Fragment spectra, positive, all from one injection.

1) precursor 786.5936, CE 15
184.0730=999 <C5H15NO4P+>,
786.5954=170 <C44H85NO8P+ precursor>,
86.0968=105 <C5H12N+>,
780.5479=89,
185.0764=83,
124.9999=82 <C2H6O4P+>,
781.5409=44,
597.4845=44 <C32H70O7P+>,
186.0765=29,
185.0808=28,
665.8981=28,
146.9823=27,
447.4758=27,
721.4824=26
Interpretation: Composition C44H85NO8P+; not identified further. It comes off at 10.2 min.

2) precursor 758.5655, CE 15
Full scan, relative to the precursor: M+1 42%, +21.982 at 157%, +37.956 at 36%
184.0735=999 <C5H15NO4P+>,
758.5659=253 <C42H81NO8P+ precursor>,
86.0969=78 <C5H12N+>,
125.0000=63 <C2H6O4P+>,
185.0770=49
Interpretation: [M+H]+ of PC 34:2, C42H80NO8P. It comes off at 10.3 min.

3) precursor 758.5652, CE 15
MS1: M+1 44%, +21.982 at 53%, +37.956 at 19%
184.0732=999 <C5H15NO4P+>,
758.5660=263 <C42H81NO8P+ precursor>,
86.0969=83 <C5H12N+>,
125.0000=60 <C2H6O4P+>,
185.0767=59
Interpretation: [M+H]+ of PC 34:2, C42H80NO8P. It comes off at 10.5 min.

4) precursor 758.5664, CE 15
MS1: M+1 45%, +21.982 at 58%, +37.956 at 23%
184.0733=999 <C5H15NO4P+>,
758.5654=260 <C42H81NO8P+ precursor>,
86.0968=79 <C5H12N+>,
124.9997=60 <C2H6O4P+>,
185.0761=48
Interpretation: [M+H]+ of PC 34:2, C42H80NO8P (rule-based lipid annotation). It comes off at 10.6 min.

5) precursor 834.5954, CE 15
184.0734=999,
834.5933=425 <C46H86NNaO8P+ precursor>,
86.0971=81 <C5H12N+>,
185.0763=67,
125.0009=58,
124.9978=27
Interpretation: Composition C46H86NNaO8P+; not identified further. This ion alone may not settle the call. It comes off at 10.6 min.

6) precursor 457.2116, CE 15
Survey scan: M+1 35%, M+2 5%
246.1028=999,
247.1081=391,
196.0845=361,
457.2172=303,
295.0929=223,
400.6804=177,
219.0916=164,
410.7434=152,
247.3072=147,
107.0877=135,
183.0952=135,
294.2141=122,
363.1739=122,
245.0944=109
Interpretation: Unassigned. It comes off at 10.7 min.

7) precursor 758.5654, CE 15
184.0732=999 <C5H15NO4P+>,
758.5649=210 <C42H81NO8P+ precursor>,
86.0969=103 <C5H12N+>,
185.0775=54,
125.0004=50 <C2H6O4P+>
Interpretation: [M+H]+ of PC 34:2, C42H80NO8P. It comes off at 10.7 min.

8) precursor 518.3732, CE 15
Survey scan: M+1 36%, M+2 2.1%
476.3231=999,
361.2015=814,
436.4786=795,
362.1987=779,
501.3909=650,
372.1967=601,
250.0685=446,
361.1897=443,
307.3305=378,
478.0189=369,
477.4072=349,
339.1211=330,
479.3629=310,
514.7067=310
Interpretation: Unassigned. It comes off at 10.8 min.

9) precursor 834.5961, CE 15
184.0729=999 <C5H15NO4P+>,
834.5970=366 <C48H85NO8P+ precursor>,
86.0967=84 <C5H12N+>,
125.0006=76 <C2H6O4P+>,
185.0785=31
Interpretation: [M+H]+ of PC 40:6, C48H84NO8P. It comes off at 10.9 min.

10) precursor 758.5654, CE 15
184.0732=999 <C5H15NO4P+>,
758.5680=185 <C42H81NO8P+ precursor>,
758.5543=90,
124.9996=71 <C2H6O4P+>,
86.0975=64 <C5H12N+>,
748.4500=29,
747.7926=23,
467.2925=22
Interpretation: [M+H]+ of PC 34:2, C42H80NO8P. It comes off at 10.9 min.

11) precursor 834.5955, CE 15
184.0729=999 <C5H15NO4P+>,
834.5927=369 <C48H85NO8P+ precursor>,
185.0748=75,
124.9994=55 <C2H6O4P+>,
86.0966=50 <C5H12N+>,
776.5823=22,
398.2430=20,
755.8054=20,
767.4944=20,
828.8781=20
Interpretation: [M+H]+ of PC 40:6, C48H84NO8P. It comes off at 11.0 min.

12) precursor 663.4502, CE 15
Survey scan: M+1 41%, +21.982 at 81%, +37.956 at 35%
495.2635=999 <C30H40O4P+>,
439.2010=533 <C26H32O4P+>,
551.3262=528 <C34H48O4P+>,
607.3881=389 <C38H56O4P+ (C4H8 lost)>,
496.2670=375,
383.1388=372 <C22H24O4P+>,
327.0763=316 <C18H16O4P+>,
663.4503=257 <C42H64O4P+ precursor>,
552.3280=250,
608.3928=194,
440.2030=172,
384.1434=101,
328.0796=67,
497.2705=44
Interpretation: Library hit: Tris(2,4-di-tert-butylphenyl)phosphate; C42H63O4P; [M+H]+; CC(C)(C)c1ccc(OP(=O)(Oc2ccc(C(C)(C)C)cc2C(C)(C)C)Oc2ccc(C(C)(C)C)cc2C(C)(C)C)c(C(C)(C)C)c1. It comes off at 11.8 min.

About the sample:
MS platform: Waters SYNAPT G2-S
